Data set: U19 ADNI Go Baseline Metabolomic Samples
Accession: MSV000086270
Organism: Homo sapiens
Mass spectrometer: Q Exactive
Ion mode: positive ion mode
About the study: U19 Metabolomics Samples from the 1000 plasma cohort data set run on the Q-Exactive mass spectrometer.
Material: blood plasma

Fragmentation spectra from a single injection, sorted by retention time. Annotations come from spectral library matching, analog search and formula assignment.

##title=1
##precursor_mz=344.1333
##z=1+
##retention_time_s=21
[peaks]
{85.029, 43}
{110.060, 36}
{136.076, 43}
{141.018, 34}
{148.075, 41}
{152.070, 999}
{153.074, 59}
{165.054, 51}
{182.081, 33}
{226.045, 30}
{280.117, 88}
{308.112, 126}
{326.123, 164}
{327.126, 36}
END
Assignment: Best ion formula, uncertain: C15H22NO8+. (p = 0.68).
Peak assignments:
  85.029 C4H5O2+
  136.076 C8H10NO+
  148.075 C9H10NO+
  152.070 C8H10NO2+
  165.054 C9H9O3+
  280.117 C14H18NO5+ (loss of CH2O2 + H2O)
  308.112 C15H18NO6+ (loss of 2 H2O)
  326.123 C15H20NO7+ (loss of H2O)

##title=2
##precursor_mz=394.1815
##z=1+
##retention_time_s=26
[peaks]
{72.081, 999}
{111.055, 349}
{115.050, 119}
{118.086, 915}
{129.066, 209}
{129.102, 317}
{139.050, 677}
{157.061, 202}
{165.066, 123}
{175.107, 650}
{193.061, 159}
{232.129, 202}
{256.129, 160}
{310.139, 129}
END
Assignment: Likely formula C15H27N3O9 ([M+H]+, ion C15H28N3O9+). (p = 0.95).
Peak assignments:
  72.081 C4H10N+
  111.055 C5H7N2O+
  115.050 C4H7N2O2+
  118.086 C5H12NO2+
  129.066 C5H9N2O2+
  129.102 C6H13N2O+
  139.050 C6H7N2O2+
  157.061 C6H9N2O3+
  165.066 C8H9N2O2+
  175.107 C7H15N2O3+
  193.061 C9H9N2O3+
  232.129 C9H18N3O4+
  256.129 C11H18N3O4+
  310.139 C14H20N3O5+ (loss of CH8O4)

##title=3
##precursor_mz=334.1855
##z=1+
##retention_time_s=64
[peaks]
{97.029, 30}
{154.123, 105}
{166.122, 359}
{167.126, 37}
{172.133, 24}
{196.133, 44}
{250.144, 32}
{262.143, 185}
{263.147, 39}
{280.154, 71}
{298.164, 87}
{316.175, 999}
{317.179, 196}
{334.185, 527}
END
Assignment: Likely formula C15H27NO7 ([M+H]+, ion C15H28NO7+). (p = 0.92).
Peak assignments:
  154.123 C9H16NO+
  166.122 C10H16NO+
  196.133 C11H18NO2+
  262.143 C15H20NO3+ (loss of H8O4)
  280.154 C15H22NO4+ (loss of 3 H2O)
  298.164 C15H24NO5+ (loss of 2 H2O)
  316.175 C15H26NO6+ (loss of H2O)
  334.185 C15H28NO7+ (precursor)

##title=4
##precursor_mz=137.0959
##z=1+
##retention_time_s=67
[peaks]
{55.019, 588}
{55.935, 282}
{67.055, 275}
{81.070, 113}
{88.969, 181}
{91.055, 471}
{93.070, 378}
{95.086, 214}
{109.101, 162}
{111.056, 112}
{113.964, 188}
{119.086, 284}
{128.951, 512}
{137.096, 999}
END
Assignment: The ion is C9H13O+. May be an in-source fragment. (p = 1.00).
Peak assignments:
  55.019 C3H3O+ (loss of C6H10)
  67.055 C5H7+ (loss of C4H6O)
  81.070 C6H9+ (loss of C3H4O)
  91.055 C7H7+ (loss of C2H6O)
  93.070 C7H9+ (loss of C2H4O)
  95.086 C7H11+ (loss of C2H2O)
  109.101 C8H13+ (loss of CO)
  119.086 C9H11+ (loss of H2O)
  137.096 C9H13O+ (precursor)

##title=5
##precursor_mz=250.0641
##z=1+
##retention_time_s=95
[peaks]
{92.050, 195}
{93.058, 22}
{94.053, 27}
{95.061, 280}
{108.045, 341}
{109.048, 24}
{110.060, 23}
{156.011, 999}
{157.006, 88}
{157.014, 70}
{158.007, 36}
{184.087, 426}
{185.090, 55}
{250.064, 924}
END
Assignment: Level 2: Sulfapyridine | C11H11N3O2S | [M+H]+ | Nc1ccc(S(=O)(=O)Nc2ccccn2)cc1.
Peak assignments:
  92.050 C6H6N+ from *c1ccc(N)cc1
  95.061 C5H7N2+ from *Nc1ccccn1
  108.045 C6H6NO+
  156.011 C6H6NO2S+ from *S(=O)(=O)c1ccc(N)cc1
  157.006 C5H5N2O2S+ from *S(=O)(=O)Nc1ccccn1
  184.087 C11H10N3+ (loss of H2O2S)
  250.064 C11H12N3O2S+ (precursor)

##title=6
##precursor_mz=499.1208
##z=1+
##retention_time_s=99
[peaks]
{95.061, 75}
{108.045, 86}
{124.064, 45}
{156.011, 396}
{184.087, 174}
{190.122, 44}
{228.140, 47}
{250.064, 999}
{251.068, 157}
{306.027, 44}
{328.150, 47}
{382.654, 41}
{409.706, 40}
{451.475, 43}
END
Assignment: The ion is C22H23N6O4S2+. (p = 0.99).
Peak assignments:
  95.061 C5H7N2+
  108.045 C6H6NO+
  156.011 C6H6NO2S+
  250.064 C11H12N3O2S+

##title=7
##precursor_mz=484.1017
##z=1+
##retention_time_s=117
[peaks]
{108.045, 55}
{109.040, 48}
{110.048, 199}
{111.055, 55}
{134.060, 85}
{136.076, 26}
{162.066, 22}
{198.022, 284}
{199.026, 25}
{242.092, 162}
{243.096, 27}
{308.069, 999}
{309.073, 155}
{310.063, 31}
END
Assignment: Likely formula C19H21N3O10S ([M+H]+, ion C19H22N3O10S+). (p = 0.98).
Chance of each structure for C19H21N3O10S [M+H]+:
  CC(=O)Nc1ccc(S(=O)(=O)Nc2ccc(OC3OC(C(=O)O)C(O)C(O)C3O)cn2)cc1, p=0.30
  CC(=O)Nc1ccc(S(=O)(=O)Nc2ncccc2OC2OC(C(=O)O)C(O)C(O)C2O)cc1 (in silico), p=0.09
  other, p=0.61
Peak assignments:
  108.045 C6H6NO+
  109.040 C5H5N2O+
  110.048 C5H6N2O+•
  111.055 C5H7N2O+
  134.060 C8H8NO+
  198.022 C8H8NO3S+
  242.092 C13H12N3O2+
  308.069 C13H14N3O4S+

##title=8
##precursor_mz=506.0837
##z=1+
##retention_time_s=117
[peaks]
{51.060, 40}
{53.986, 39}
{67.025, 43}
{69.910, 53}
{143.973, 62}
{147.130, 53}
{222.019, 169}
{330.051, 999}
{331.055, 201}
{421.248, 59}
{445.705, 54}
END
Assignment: Likely formula C19H21N3O10S ([M+Na]+, ion C19H21N3NaO10S+). Another ion of the same compound would help confirm this. (p = 0.92).
Peak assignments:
  143.973 C2H3NNaO3S+

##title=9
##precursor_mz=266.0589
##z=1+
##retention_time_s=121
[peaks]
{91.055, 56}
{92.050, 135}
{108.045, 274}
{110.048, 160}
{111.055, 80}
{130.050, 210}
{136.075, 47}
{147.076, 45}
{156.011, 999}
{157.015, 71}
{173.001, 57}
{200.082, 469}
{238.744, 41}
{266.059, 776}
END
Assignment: Likely formula C11H11N3O3S ([M+H]+, ion C11H12N3O3S+). (p = 0.97).
Chance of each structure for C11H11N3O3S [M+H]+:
  5-Hydroxysulfapyridine, Nc1ccc(S(=O)(=O)Nc2ccc(O)cn2)cc1, p=0.18
  Nc1ccc(S(=O)(=O)Nc2ncccc2O)cc1 (in silico), p=0.03
  other, p=0.79
Peak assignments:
  91.055 C7H7+
  92.050 C6H6N+
  108.045 C6H6NO+
  110.048 C5H6N2O+•
  111.055 C5H7N2O+
  130.050 C5H8NO3+
  136.075 C8H10NO+
  156.011 C6H6NO2S+
  173.001 C5H5N2O3S+ (loss of C6H7N)
  200.082 C11H10N3O+ (loss of H2O2S)
  266.059 C11H12N3O3S+ (precursor)

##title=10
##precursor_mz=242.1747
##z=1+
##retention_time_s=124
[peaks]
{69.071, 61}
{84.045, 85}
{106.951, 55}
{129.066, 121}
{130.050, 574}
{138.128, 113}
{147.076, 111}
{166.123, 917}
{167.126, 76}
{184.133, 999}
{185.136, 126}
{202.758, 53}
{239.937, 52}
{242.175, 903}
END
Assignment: Likely formula C13H23NO3 ([M+H]+, ion C13H24NO3+). (p = 0.91).
Peak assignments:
  69.071 C5H9+
  84.045 C4H6NO+
  130.050 C5H8NO3+
  138.128 C9H16N+
  166.123 C10H16NO+ (loss of C3H8O2)
  184.133 C10H18NO2+ (loss of C3H6O)
  242.175 C13H24NO3+ (precursor)

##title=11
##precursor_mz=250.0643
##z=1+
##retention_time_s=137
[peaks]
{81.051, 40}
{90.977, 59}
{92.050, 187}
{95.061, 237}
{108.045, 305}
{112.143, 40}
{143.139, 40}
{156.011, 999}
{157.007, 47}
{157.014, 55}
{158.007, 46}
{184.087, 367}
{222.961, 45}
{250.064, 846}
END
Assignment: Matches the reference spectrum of Sulfapyridine. Formula C11H11N3O2S, ion [M+H]+, structure Nc1ccc(S(=O)(=O)Nc2ccccn2)cc1. A positional isomer or stereoisomer could give the same spectrum.
Peak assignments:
  92.050 C6H6N+ from *c1ccc(N)cc1
  95.061 C5H7N2+ from *Nc1ccccn1
  108.045 C6H6NO+
  156.011 C6H6NO2S+ from *S(=O)(=O)c1ccc(N)cc1
  157.007 C5H5N2O2S+ from *S(=O)(=O)Nc1ccccn1
  184.087 C11H10N3+ (loss of H2O2S)
  250.064 C11H12N3O2S+ (precursor)

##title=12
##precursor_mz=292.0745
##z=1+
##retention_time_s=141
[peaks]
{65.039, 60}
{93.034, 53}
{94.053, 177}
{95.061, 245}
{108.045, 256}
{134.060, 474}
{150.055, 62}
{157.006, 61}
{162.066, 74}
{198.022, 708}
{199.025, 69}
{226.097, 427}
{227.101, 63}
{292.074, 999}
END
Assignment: The ion is C13H14N3O3S+. Likely class: Benzene and substituted derivatives. (p = 1.00).
Peak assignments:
  65.039 C5H5+
  93.034 C6H5O+
  94.053 C5H6N2+•
  95.061 C5H7N2+
  108.045 C6H6NO+
  134.060 C8H8NO+
  150.055 C8H8NO2+
  157.006 C5H5N2O2S+
  162.066 C8H8N3O+
  198.022 C8H8NO3S+ (loss of C5H6N2)
  226.097 C13H12N3O+ (loss of H2O2S)
  292.074 C13H14N3O3S+ (precursor)

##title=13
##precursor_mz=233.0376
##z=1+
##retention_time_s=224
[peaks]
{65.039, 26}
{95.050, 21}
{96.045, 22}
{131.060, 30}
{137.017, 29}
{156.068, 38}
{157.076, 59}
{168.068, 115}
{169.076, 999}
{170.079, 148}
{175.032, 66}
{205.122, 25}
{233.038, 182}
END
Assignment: Likely formula C11H8N2O2S ([M+H]+, ion C11H9N2O2S+). (p = 0.88).
Chance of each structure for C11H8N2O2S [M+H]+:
  10H-pyrido[3,2-b][1,4]benzothiazine 5,5-dioxide, O=S1(=O)c2ccccc2Nc2ncccc21, p=0.17
  O=S1(=O)c2ccccc2N=C2C=CC=CN21 (in silico), p=0.07
  pyrido[2,1-c][1,2,4]benzothiadiazine 5,5-dioxide, O=S1(=O)N=C2C=CC=CN2c2ccccc21, p=0.03
  other, p=0.73
Peak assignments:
  157.076 C10H9N2+ (loss of CO2S)
  168.068 C11H8N2+•
  169.076 C11H9N2+ (loss of O2S)
  175.032 C9H7N2S+ (loss of C2H2O2)
  233.038 C11H9N2O2S+ (precursor)

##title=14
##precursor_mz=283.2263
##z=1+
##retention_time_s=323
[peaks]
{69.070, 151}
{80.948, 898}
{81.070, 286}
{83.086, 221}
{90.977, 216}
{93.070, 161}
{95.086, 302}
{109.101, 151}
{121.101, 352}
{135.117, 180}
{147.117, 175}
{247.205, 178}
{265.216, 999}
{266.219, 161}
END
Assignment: The ion is C17H31O3+. (p = 0.99).
Peak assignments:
  69.070 C5H9+
  81.070 C6H9+
  83.086 C6H11+
  93.070 C7H9+
  95.086 C7H11+
  109.101 C8H13+
  121.101 C9H13+
  135.117 C10H15+
  147.117 C11H15+
  247.205 C17H27O+ (loss of 2 H2O)
  265.216 C17H29O2+ (loss of H2O)

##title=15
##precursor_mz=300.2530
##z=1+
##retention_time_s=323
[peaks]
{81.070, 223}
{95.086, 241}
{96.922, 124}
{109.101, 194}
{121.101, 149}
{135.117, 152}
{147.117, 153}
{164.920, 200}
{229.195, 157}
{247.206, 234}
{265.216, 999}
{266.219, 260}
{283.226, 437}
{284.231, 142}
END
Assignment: Likely formula C17H30O3 ([M+NH4]+, ion C17H34NO3+). (p = 0.95).
Peak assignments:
  81.070 C6H9+
  95.086 C7H11+
  109.101 C8H13+
  121.101 C9H13+
  135.117 C10H15+
  147.117 C11H15+
  229.195 C17H25+ (loss of H9NO3)
  247.206 C17H27O+ (loss of 2 H2O + NH3)
  265.216 C17H29O2+ (loss of H2O + NH3)
  283.226 C17H31O3+ (loss of NH3)
